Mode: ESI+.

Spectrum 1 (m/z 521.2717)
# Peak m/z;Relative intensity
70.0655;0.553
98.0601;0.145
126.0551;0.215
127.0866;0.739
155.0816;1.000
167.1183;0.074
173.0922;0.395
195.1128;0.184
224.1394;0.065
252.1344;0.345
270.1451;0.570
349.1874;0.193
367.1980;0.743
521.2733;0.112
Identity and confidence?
Likely formula C24H36N6O7 ([M+H]+, ion C24H37N6O7+). (p = 1.00). Elutes at 0.4 min.
Peak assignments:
- 70.0655 = C4H8N+
- 98.0601 = C5H8NO+
- 126.0551 = C6H8NO2+
- 127.0866 = C6H11N2O+
- 155.0816 = C7H11N2O2+
- 167.1183 = C9H15N2O+
- 173.0922 = C7H13N2O3+
- 195.1128 = C10H15N2O2+
- 224.1394 = C11H18N3O2+
- 252.1344 = C12H18N3O3+
- 270.1451 = C12H20N3O4+
- 349.1874 = C17H25N4O4+
- 367.1980 = C17H27N4O5+
- 521.2733 = precursor
Structure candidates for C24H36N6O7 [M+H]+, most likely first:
- NCC(=O)N1CCCC1C(=O)N1CCCC1C(=O)N1CCCC1C(=O)N1CCCC1C(=O)NCC(=O)O (in silico) (19%)
- O=C(NCC(=O)N1CCCC1C(=O)N1CCCC1C(=O)NCC(=O)N1CCCC1C(=O)O)C1CCCN1 (11%)
- something else (70%)

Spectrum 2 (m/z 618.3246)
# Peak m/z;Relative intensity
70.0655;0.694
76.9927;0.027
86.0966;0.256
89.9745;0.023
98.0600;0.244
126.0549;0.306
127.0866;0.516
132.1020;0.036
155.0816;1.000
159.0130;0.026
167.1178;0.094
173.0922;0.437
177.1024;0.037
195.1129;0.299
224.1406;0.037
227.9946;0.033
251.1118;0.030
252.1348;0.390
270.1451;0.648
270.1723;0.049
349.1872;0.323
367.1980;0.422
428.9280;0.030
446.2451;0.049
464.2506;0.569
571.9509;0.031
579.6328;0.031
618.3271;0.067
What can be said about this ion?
Likely formula C29H43N7O8 ([M+H]+, ion C29H44N7O8+). Class: Polypeptides. (p = 0.98). Elutes at 0.5 min.
Peak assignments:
- 70.0655 = C4H8N+
- 86.0966 = C5H12N+
- 98.0600 = C5H8NO+
- 126.0549 = C6H8NO2+
- 127.0866 = C6H11N2O+
- 155.0816 = C7H11N2O2+
- 167.1178 = C9H15N2O+
- 173.0922 = C7H13N2O3+
- 195.1129 = C10H15N2O2+
- 252.1348 = C12H18N3O3+
- 270.1451 = C12H20N3O4+
- 270.1723 = C15H20N5+
- 367.1980 = C17H27N4O5+
- 446.2451 = C27H32N3O3+
- 464.2506 = C22H34N5O6+
- 618.3271 = precursor
Structure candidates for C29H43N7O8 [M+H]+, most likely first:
- NCC(=O)N1CCCC1C(=O)N1CCCC1C(=O)N1CCCC1C(=O)N1CCCC1C(=O)N1CCCC1C(=O)NCC(=O)O (in silico) (20%)
- something else (80%)

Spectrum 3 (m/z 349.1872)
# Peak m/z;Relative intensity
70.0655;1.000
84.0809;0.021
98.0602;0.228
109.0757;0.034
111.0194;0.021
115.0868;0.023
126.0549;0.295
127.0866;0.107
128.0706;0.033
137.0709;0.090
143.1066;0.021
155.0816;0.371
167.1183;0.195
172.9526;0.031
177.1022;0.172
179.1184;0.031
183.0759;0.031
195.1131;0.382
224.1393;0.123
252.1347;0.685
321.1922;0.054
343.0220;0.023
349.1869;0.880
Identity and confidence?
Likely formula C17H24N4O4 ([M+H]+, ion C17H25N4O4+). (p = 0.95). Elutes at 0.8 min.
Peak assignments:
- 70.0655 = C4H8N+
- 98.0602 = C5H8NO+
- 126.0549 = C6H8NO2+
- 127.0866 = C6H11N2O+
- 137.0709 = C7H9N2O+
- 155.0816 = C7H11N2O2+
- 167.1183 = C9H15N2O+
- 177.1022 = C10H13N2O+
- 195.1131 = C10H15N2O2+
- 224.1393 = C11H18N3O2+
- 252.1347 = C12H18N3O3+ (loss of C5H7NO)
- 321.1922 = C16H25N4O3+ (loss of CO)
- 349.1869 = precursor
Structure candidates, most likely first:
- O=C1NCC(=O)N2CCCC2C(=O)N2CCCC2C(=O)N2CCCC12 as [M+H]+ (in silico) (14%)
- O=C(O)C1CCCN1C(=O)CNC(=O)C1CCCN1C(=O)C1CCCN1 as [M+H-H2O]+ (in silico) (4%)
- something else (82%)

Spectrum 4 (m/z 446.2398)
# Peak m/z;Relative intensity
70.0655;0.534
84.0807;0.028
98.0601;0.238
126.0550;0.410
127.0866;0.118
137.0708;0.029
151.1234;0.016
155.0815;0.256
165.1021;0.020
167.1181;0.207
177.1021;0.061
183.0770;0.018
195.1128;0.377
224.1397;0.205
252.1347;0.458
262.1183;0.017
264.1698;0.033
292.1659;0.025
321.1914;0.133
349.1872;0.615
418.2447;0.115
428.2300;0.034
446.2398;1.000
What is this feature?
Likely formula C22H31N5O5 ([M+H]+, ion C22H32N5O5+). (p = 0.99). Elutes at 0.8 min.
Peak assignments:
- 70.0655 = C4H8N+
- 84.0807 = C5H10N+
- 98.0601 = C5H8NO+
- 126.0550 = C6H8NO2+
- 127.0866 = C6H11N2O+
- 137.0708 = C7H9N2O+
- 155.0815 = C7H11N2O2+
- 167.1181 = C9H15N2O+
- 177.1021 = C10H13N2O+
- 195.1128 = C10H15N2O2+
- 224.1397 = C11H18N3O2+
- 252.1347 = C12H18N3O3+
- 292.1659 = C15H22N3O3+
- 321.1914 = C16H25N4O3+
- 349.1872 = C17H25N4O4+ (loss of C5H7NO)
- 418.2447 = C21H32N5O4+ (loss of CO)
- 428.2300 = C22H30N5O4+ (loss of H2O)
- 446.2398 = precursor
Structure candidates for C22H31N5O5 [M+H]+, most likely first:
- O=C1NCC(=O)N2CCCC2C(=O)N2CCCC2C(=O)N2CCCC2C(=O)N2CCCC12 (in silico) (20%)
- something else (80%)

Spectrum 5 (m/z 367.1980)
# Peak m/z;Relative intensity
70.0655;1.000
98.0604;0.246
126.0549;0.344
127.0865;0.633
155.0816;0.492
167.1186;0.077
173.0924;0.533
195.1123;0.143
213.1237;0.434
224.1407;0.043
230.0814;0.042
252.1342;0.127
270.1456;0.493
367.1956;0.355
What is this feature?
Likely formula C17H26N4O5 ([M+H]+, ion C17H27N4O5+). (p = 1.00). Elutes at 0.9 min.
Peak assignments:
- 70.0655 = C4H8N+
- 98.0604 = C5H8NO+
- 126.0549 = C6H8NO2+
- 127.0865 = C6H11N2O+
- 155.0816 = C7H11N2O2+
- 167.1186 = C9H15N2O+
- 173.0924 = C7H13N2O3+
- 195.1123 = C10H15N2O2+
- 213.1237 = C10H17N2O3+
- 252.1342 = C12H18N3O3+
- 270.1456 = C12H20N3O4+ (loss of C5H7NO)
- 367.1956 = precursor
Structure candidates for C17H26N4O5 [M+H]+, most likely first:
- O=C(O)CNC(=O)C1CCCN1C(=O)C1CCCN1C(=O)C1CCCN1 (in silico) (9%)
- O=C(O)C1CCCN1C(=O)CNC(=O)C1CCCN1C(=O)C1CCCN1 (in silico) (7%)
- something else (84%)

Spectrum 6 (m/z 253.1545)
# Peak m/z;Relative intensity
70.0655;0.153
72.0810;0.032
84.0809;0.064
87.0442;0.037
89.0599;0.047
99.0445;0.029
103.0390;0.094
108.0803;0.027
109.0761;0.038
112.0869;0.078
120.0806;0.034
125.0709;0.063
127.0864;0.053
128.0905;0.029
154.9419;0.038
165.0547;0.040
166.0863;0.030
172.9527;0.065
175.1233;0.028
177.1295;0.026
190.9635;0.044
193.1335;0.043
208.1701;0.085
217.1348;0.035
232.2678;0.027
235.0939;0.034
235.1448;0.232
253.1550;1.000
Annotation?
Tentative composition C13H21N2O3+. Another ion of the same compound would help confirm this. (p = 0.61). Elutes at 0.9 min.
Peak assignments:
- 70.0655 = C4H8N+
- 72.0810 = C4H10N+
- 84.0809 = C5H10N+
- 87.0442 = C4H7O2+
- 99.0445 = C5H7O2+
- 103.0390 = C4H7O3+
- 108.0803 = C7H10N+
- 109.0761 = C6H9N2+
- 120.0806 = C8H10N+
- 125.0709 = C6H9N2O+
- 127.0864 = C6H11N2O+
- 165.0547 = C9H9O3+ (loss of C4H12N2)
- 166.0863 = C9H12NO2+ (loss of C4H9NO)
- 175.1233 = C11H15N2+ (loss of C2H6O3)
- 193.1335 = C11H17N2O+ (loss of C2H4O2)
- 235.1448 = C13H19N2O2+ (loss of H2O)
- 253.1550 = precursor

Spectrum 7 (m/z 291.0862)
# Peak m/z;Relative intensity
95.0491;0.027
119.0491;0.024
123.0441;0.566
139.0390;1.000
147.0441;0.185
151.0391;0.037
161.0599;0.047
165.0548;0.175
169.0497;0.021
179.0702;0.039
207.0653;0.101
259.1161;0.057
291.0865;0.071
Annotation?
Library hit: epicatechin; C15H14O6; [M+H]+; c1(O)cc(O)cc2c1CC(O)C(c1ccc(O)c(O)c1)O2. The spectrum does not separate it from 3`,4,4`,5,7-Pentahydroxyflavan (Oc1cc(O)c2c(c1)OC(c1ccc(O)c(O)c1)CC2O). Elutes at 1.0 min.
Peak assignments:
- 95.0491 = C6H7O+
- 119.0491 = C8H7O+
- 123.0441 = C7H7O2+
- 139.0390 = C7H7O3+
- 147.0441 = C9H7O2+
- 151.0391 = C8H7O3+
- 161.0599 = C10H9O2+
- 165.0548 = C9H9O3+
- 169.0497 = C8H9O4+
- 179.0702 = C10H11O3+
- 207.0653 = C11H11O4+ (loss of C4H4O2)
- 291.0865 = precursor

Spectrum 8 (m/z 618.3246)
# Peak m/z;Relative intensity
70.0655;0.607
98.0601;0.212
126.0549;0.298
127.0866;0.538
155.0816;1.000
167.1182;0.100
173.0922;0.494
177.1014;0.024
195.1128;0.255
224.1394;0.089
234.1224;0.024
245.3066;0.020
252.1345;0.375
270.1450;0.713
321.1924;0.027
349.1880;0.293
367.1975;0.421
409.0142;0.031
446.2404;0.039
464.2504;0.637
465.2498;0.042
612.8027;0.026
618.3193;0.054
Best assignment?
Likely formula C29H43N7O8 ([M+H]+, ion C29H44N7O8+). (p = 0.98). Elutes at 1.0 min.
Peak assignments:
- 70.0655 = C4H8N+
- 98.0601 = C5H8NO+
- 126.0549 = C6H8NO2+
- 127.0866 = C6H11N2O+
- 155.0816 = C7H11N2O2+
- 167.1182 = C9H15N2O+
- 173.0922 = C7H13N2O3+
- 195.1128 = C10H15N2O2+
- 224.1394 = C11H18N3O2+
- 252.1345 = C12H18N3O3+
- 270.1450 = C12H20N3O4+
- 349.1880 = C17H25N4O4+
- 367.1975 = C17H27N4O5+
- 464.2504 = C22H34N5O6+
- 618.3193 = precursor
Structure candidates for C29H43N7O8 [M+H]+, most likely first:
- NCC(=O)N1CCCC1C(=O)N1CCCC1C(=O)N1CCCC1C(=O)N1CCCC1C(=O)N1CCCC1C(=O)NCC(=O)O (in silico) (20%)
- something else (80%)

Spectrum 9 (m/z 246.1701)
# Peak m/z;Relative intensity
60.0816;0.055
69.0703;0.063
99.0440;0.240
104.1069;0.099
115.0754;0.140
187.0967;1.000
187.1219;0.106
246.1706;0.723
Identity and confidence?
Tentative composition C12H24NO4+. (p = 0.90). Elutes at 1.1 min.
Peak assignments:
- 60.0816 = C3H10N+
- 69.0703 = C5H9+
- 99.0440 = C5H7O2+
- 104.1069 = C5H14NO+
- 115.0754 = C6H11O2+
- 187.0967 = C9H15O4+ (loss of C3H9N)
- 246.1706 = precursor

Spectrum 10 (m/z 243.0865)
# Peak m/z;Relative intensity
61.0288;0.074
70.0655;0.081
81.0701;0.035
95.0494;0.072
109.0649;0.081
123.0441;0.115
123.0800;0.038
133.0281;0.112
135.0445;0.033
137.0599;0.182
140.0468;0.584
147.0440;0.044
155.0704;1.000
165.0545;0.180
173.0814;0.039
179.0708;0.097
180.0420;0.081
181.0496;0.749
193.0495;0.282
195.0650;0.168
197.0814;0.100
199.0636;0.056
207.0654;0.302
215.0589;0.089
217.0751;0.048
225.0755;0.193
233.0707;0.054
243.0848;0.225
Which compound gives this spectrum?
Likely formula C11H14O6 ([M+H]+, ion C11H15O6+). (p = 0.99). Elutes at 1.1 min.
Peak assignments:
- 61.0288 = C2H5O2+
- 95.0494 = C6H7O+
- 109.0649 = C7H9O+
- 123.0441 = C7H7O2+
- 133.0281 = C8H5O2+
- 137.0599 = C8H9O2+
- 140.0468 = C7H8O3+•
- 147.0440 = C9H7O2+ (loss of C2H8O4)
- 155.0704 = C8H11O3+ (loss of C3H4O3)
- 165.0545 = C9H9O3+ (loss of C2H6O3)
- 179.0708 = C10H11O3+ (loss of CH2O2 + H2O)
- 181.0496 = C9H9O4+ (loss of C2H6O2)
- 193.0495 = C10H9O4+ (loss of CH6O2)
- 195.0650 = C10H11O4+ (loss of CH4O2)
- 197.0814 = C10H13O4+ (loss of CH2O2)
- 207.0654 = C11H11O4+ (loss of 2 H2O)
- 225.0755 = C11H13O5+ (loss of H2O)
- 243.0848 = precursor
Structure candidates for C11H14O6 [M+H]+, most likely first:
- 2,3-dihydroxy-1-(4-hydroxy-3,5-dimethoxyphenyl)propan-1-one, COc1cc(C(=O)C(O)CO)cc(OC)c1O (48%)
- methyl 2-hydroxy-2-(4-hydroxy-3,5-dimethoxyphenyl)acetate, COC(=O)C(O)c1cc(OC)c(O)c(OC)c1 (4%)
- something else (48%)

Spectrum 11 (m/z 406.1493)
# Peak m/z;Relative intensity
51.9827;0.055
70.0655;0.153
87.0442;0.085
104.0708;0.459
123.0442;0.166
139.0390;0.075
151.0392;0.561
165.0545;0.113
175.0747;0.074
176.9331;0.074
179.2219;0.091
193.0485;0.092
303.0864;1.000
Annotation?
Likely formula C20H23NO8 ([M+H]+, ion C20H24NO8+). (p = 0.92). Elutes at 1.2 min.
Peak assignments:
- 70.0655 = C4H8N+
- 87.0442 = C4H7O2+
- 104.0708 = C4H10NO2+
- 123.0442 = C7H7O2+
- 139.0390 = C7H7O3+
- 151.0392 = C8H7O3+
- 165.0545 = C9H9O3+
- 175.0747 = C11H11O2+
- 303.0864 = C16H15O6+
Structure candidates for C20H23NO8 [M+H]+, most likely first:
- O=C(O)CCCNCc1c(O)cc(O)c2c1OC(c1ccc(O)c(O)c1)C(O)C2 (in silico) (20%)
- something else (80%)

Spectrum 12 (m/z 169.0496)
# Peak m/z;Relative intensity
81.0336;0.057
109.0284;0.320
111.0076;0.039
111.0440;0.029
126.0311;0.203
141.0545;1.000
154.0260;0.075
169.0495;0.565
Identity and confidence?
Likely formula C8H8O4 ([M+H]+, ion C8H9O4+). (p = 0.85). Elutes at 1.4 min.
Peak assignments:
- 81.0336 = C5H5O+ (loss of C3H4O3)
- 109.0284 = C6H5O2+ (loss of C2H4O2)
- 126.0311 = C6H6O3+•
- 141.0545 = C7H9O3+ (loss of CO)
- 169.0495 = precursor
Structure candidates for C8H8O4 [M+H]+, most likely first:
- 2,6-Dimethoxyquinone, COC1=CC(=O)C=C(OC)C1=O (30%)
- 2,5-Dimethoxy-1,4-benzoquinone, COC1=CC(=O)C(OC)=CC1=O (17%)
- 4,5-dimethoxycyclohexa-3,5-diene-1,2-dione, COC1=CC(=O)C(=O)C=C1OC (9%)
- 3,5-dimethoxycyclohexa-3,5-diene-1,2-dione, COC1=CC(=O)C(=O)C(OC)=C1 (5%)
- something else (39%)

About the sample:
Source: Homo sapiens
MS platform: Q Exactive
This injection: treatment: bacteriophage therapy with antibiotics; time: day 6; material: saliva swab; extract: methanol-water (4:1); method: C18 reverse phase, positive ESI, Q Exactive; clinical group: Staphylococcus aureus device infection
Data set: Bacteriophage
MassIVE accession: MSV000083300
